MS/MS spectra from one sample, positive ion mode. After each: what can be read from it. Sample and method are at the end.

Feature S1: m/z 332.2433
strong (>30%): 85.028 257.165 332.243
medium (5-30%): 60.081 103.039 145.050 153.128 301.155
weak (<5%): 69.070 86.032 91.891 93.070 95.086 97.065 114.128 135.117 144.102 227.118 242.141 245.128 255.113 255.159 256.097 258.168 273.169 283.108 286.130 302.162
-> acylcarnitine; CAR 10:0;O; C17H33NO5; [M+H]+. Retention time: 3.5 min.
Peak formulas, by exact mass: 60.081 C3H10N+; 85.028 C4H5O2+; 103.039 C4H7O3+; 135.117 C10H15+; 145.050 C6H9O4+; 153.128 C10H17O+; 332.243 C17H34NO5+ precursor

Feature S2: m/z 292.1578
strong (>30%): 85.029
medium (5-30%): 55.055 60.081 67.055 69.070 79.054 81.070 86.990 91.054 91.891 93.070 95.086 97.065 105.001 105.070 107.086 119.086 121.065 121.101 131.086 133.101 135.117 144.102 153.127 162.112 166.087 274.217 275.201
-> Best formula C13H25NO4S as [M+H]+; not identified further. Retention time: 3.5 min.
Peak formulas, by exact mass: 55.055 C4H7+; 60.081 C3H10N+; 67.055 C5H7+; 69.070 C5H9+; 79.054 C6H7+; 81.070 C6H9+; 85.029 C4H5O2+; 86.990 C3H3OS+; 91.054 C7H7+; 93.070 C7H9+; 95.086 C7H11+; 97.065 C6H9O+; 105.001 C3H5O2S+; 105.070 C8H9+; 107.086 C8H11+; 119.086 C9H11+; 121.065 C8H9O+; 121.101 C9H13+; 131.086 C10H11+; 133.101 C10H13+; 135.117 C10H15+; 144.102 C7H14NO2+; 153.127 C10H17O+; 162.112 C7H16NO3+

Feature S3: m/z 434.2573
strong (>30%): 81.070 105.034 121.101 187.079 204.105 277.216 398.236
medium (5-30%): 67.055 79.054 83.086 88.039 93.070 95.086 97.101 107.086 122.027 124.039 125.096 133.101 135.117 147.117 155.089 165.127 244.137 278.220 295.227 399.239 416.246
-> Likely formula C21H39NO6S ([M+H]+, ion C21H40NO6S+). (p = 0.95). Retention time: 3.5 min.
Peak formulas, by exact mass: 67.055 C5H7+; 79.054 C6H7+; 81.070 C6H9+; 83.086 C6H11+; 88.039 C3H6NO2+; 93.070 C7H9+; 95.086 C7H11+; 97.101 C7H13+; 105.034 C7H5O+; 107.086 C8H11+; 121.101 C9H13+; 122.027 C3H8NO2S+; 124.039 C6H6NO2+; 125.096 C8H13O+; 133.101 C10H13+; 135.117 C10H15+; 147.117 C11H15+; 155.089 C9H15S+; 165.127 C11H17O+; 187.079 C9H15O2S+; 204.105 C9H18NO2S+; 244.137 C12H22NO2S+; 277.216 C18H29O2+; 295.227 C18H31O3+; 398.236 C21H36NO4S+; 416.246 C21H38NO5S+

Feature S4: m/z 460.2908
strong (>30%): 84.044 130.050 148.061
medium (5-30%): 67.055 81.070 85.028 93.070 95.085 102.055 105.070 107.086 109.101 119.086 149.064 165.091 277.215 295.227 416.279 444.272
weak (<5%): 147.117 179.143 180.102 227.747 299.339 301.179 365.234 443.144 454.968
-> Likely formula C23H41NO8 ([M+H]+, ion C23H42NO8+). (p = 0.91). Retention time: 3.5 min.
Peak formulas, by exact mass: 67.055 C5H7+; 81.070 C6H9+; 84.044 C4H6NO+; 85.028 C4H5O2+; 93.070 C7H9+; 95.085 C7H11+; 102.055 C4H8NO2+; 105.070 C8H9+; 107.086 C8H11+; 109.101 C8H13+; 119.086 C9H11+; 130.050 C5H8NO3+; 147.117 C11H15+; 148.061 C5H10NO4+; 165.091 C10H13O2+; 179.143 C12H19O+; 180.102 C10H14NO2+; 295.227 C18H31O3+

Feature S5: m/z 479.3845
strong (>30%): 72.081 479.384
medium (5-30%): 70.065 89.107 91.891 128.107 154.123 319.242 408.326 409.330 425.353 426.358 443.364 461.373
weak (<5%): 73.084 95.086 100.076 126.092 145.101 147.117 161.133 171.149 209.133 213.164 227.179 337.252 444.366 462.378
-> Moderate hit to Putrescine-CA, CC(CCC(=O)NCCCCN)C1CCC2C3C(O)CC4CC(O)CCC4(C)C3CC(O)C12C; C28H50N2O4 as [M+H]+. The formula is firmer than the structure. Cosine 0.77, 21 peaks. Retention time: 3.6 min.
Peak formulas, by exact mass: 72.081 C4H10N+; 89.107 C4H13N2+; 95.086 C7H11+; 100.076 C5H10NO+; 126.092 C7H12NO+; 128.107 C7H14NO+; 145.101 C11H13+; 147.117 C11H15+; 154.123 C9H16NO+; 161.133 C12H17+; 171.149 C9H19N2O+; 209.133 C16H17+; 213.164 C16H21+; 227.179 C17H23+; 408.326 C28H42NO+; 425.353 C28H45N2O+; 443.364 C28H47N2O2+; 461.373 C28H49N2O3+; 479.384 C28H51N2O4+ precursor

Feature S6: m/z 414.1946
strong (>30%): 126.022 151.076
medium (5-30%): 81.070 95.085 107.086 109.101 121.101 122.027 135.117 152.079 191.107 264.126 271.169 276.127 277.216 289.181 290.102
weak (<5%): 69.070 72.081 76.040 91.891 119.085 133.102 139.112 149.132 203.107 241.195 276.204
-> Likely formula C20H31NO6S ([M+H]+, ion C20H32NO6S+). Likely class: Benzopyrans. (p = 0.96). Retention time: 3.6 min.
Chance of each structure for C20H31NO6S [M+H]+: Cc1c(O)cc2c(c1C)OC(C)(CCCC(C)C(=O)NCCS(=O)(=O)O)CC2 (in silico), p=0.21; not listed, p=0.79
Peak formulas, by exact mass: 69.070 C5H9+; 72.081 C4H10N+; 81.070 C6H9+; 95.085 C7H11+; 107.086 C8H11+; 109.101 C8H13+; 119.085 C9H11+; 121.101 C9H13+; 122.027 C3H8NO2S+; 126.022 C2H8NO3S+; 135.117 C10H15+; 139.112 C9H15O+; 149.132 C11H17+; 151.076 C9H11O2+; 191.107 C12H15O2+; 203.107 C13H15O2+; 264.126 C11H22NO4S+; 271.169 C18H23O2+; 276.127 C12H22NO4S+; 277.216 C18H29O2+; 289.181 C18H25O3+

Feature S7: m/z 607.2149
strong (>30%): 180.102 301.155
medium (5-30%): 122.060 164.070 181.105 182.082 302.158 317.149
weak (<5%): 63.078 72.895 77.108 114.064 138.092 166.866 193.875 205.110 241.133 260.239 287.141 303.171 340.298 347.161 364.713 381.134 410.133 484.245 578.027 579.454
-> Not annotated. Retention time: 3.7 min.

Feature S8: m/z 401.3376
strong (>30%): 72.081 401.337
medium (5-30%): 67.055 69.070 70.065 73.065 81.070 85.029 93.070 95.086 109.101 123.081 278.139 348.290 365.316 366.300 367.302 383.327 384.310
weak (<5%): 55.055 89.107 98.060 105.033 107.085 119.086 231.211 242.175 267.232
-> Likely formula C22H44N2O4 ([M+H]+, ion C22H45N2O4+). (p = 0.93). Retention time: 3.7 min.
Peak formulas, by exact mass: 55.055 C4H7+; 67.055 C5H7+; 69.070 C5H9+; 70.065 C4H8N+; 72.081 C4H10N+; 73.065 C4H9O+; 81.070 C6H9+; 85.029 C4H5O2+; 89.107 C4H13N2+; 93.070 C7H9+; 95.086 C7H11+; 98.060 C5H8NO+; 105.033 C7H5O+; 107.085 C8H11+; 109.101 C8H13+; 119.086 C9H11+; 123.081 C8H11O+; 242.175 C13H24NO3+; 267.232 C17H31O2+; 348.290 C22H38NO2+; 365.316 C22H41N2O2+; 366.300 C22H40NO3+; 383.327 C22H43N2O3+; 401.337 C22H45N2O4+ precursor

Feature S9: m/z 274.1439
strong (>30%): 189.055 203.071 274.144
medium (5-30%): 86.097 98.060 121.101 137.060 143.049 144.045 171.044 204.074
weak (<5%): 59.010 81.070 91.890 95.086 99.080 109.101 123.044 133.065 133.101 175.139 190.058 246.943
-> Likely formula C16H19NO3 ([M+H]+, ion C16H20NO3+). (p = 0.91). Retention time: 3.7 min.
Chance of each structure for C16H19NO3 [M+H]+: O=C(C=CC=Cc1ccc(O)c(O)c1)N1CCCCC1, p=0.48; not listed, p=0.52
Peak formulas, by exact mass: 81.070 C6H9+; 86.097 C5H12N+; 95.086 C7H11+; 98.060 C5H8NO+; 99.080 C6H11O+; 109.101 C8H13+; 121.101 C9H13+; 123.044 C7H7O2+; 133.065 C9H9O+; 133.101 C10H13+; 137.060 C8H9O2+; 143.049 C10H7O+; 144.045 C9H6NO+; 171.044 C11H7O2+; 189.055 C11H9O3+; 203.071 C12H11O3+; 274.144 C16H20NO3+ precursor

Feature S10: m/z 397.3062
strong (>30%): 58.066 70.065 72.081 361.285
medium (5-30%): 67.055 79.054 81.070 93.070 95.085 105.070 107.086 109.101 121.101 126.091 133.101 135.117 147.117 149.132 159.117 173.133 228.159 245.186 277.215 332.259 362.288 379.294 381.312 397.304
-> Likely formula C22H40N2O4 ([M+H]+, ion C22H41N2O4+). (p = 0.73). Retention time: 3.7 min.
Peak formulas, by exact mass: 58.066 C3H8N+; 67.055 C5H7+; 70.065 C4H8N+; 72.081 C4H10N+; 79.054 C6H7+; 81.070 C6H9+; 93.070 C7H9+; 95.085 C7H11+; 105.070 C8H9+; 107.086 C8H11+; 109.101 C8H13+; 121.101 C9H13+; 126.091 C7H12NO+; 133.101 C10H13+; 135.117 C10H15+; 147.117 C11H15+; 149.132 C11H17+; 159.117 C12H15+; 173.133 C13H17+; 228.159 C12H22NO3+; 245.186 C12H25N2O3+; 332.259 C21H34NO2+; 361.285 C22H37N2O2+; 397.304 C22H41N2O4+ precursor

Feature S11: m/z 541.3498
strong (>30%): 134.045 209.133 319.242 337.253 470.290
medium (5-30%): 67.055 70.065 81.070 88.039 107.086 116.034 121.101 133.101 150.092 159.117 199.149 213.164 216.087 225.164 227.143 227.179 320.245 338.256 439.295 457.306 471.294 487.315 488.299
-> Likely formula C28H45NO8 ([M+NH4]+, ion C28H49N2O8+). Likely class: Steroids and steroid derivatives. (p = 0.94). Retention time: 3.8 min.
Chance of each structure for C28H45NO8 [M+NH4]+: Asp-CA, CC(CCC(=O)NC(CC(=O)O)C(=O)O)C1CCC2C3C(O)CC4CC(O)CCC4(C)C3CC(O)C12C, p=0.27; Asp-bMCA, CC(CCC(=O)NC(CC(=O)O)C(=O)O)C1CCC2C3C(O)C(O)C4CC(O)CCC4(C)C3CCC12C (in silico), p=0.10; not listed, p=0.63
Peak formulas, by exact mass: 67.055 C5H7+; 70.065 C4H8N+; 81.070 C6H9+; 88.039 C3H6NO2+; 107.086 C8H11+; 116.034 C4H6NO3+; 121.101 C9H13+; 133.101 C10H13+; 134.045 C4H8NO4+; 150.092 C9H12NO+; 159.117 C12H15+; 199.149 C15H19+; 209.133 C16H17+; 213.164 C16H21+; 216.087 C9H14NO5+; 225.164 C17H21+; 227.143 C16H19O+; 227.179 C17H23+; 439.295 C27H39N2O3+; 457.306 C27H41N2O4+; 470.290 C28H40NO5+

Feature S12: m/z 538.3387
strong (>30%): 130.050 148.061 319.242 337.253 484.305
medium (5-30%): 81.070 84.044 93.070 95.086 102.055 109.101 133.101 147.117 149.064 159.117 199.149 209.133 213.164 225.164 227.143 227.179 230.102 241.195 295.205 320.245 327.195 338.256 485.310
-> Putatively Glu-CA (C29H47NO8, [M+H]+): OC1CC2CC(O)CCC2(C)C2CC(O)C3(C)C(C(C)CCC(=O)NC(CCC(=O)O)C(=O)O)CCC3C12. Retention time: 3.9 min.
Peak formulas, by exact mass: 84.044 C4H6NO+; 95.086 C7H11+; 102.055 C4H8NO2+; 109.101 C8H13+; 130.050 C5H8NO3+; 133.101 C10H13+; 147.117 C11H15+; 148.061 C5H10NO4+; 159.117 C12H15+; 199.149 C15H19+; 209.133 C16H17+; 213.164 C16H21+; 225.164 C17H21+; 227.143 C16H19O+; 227.179 C17H23+; 230.102 C10H16NO5+; 241.195 C18H25+; 295.205 C21H27O+; 484.305 C29H42NO5+

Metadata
Sample origin: Homo sapiens
Mass spectrometer: Q Exactive
Preparation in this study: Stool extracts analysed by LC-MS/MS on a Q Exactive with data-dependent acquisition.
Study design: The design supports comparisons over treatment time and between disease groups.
Sample: clinical group: inflammatory bowel disease; time: week 0; material: feces
Study: Untargeted Metabolomics Samples UCSD
Keywords: untargeted metabolomics, LCMS
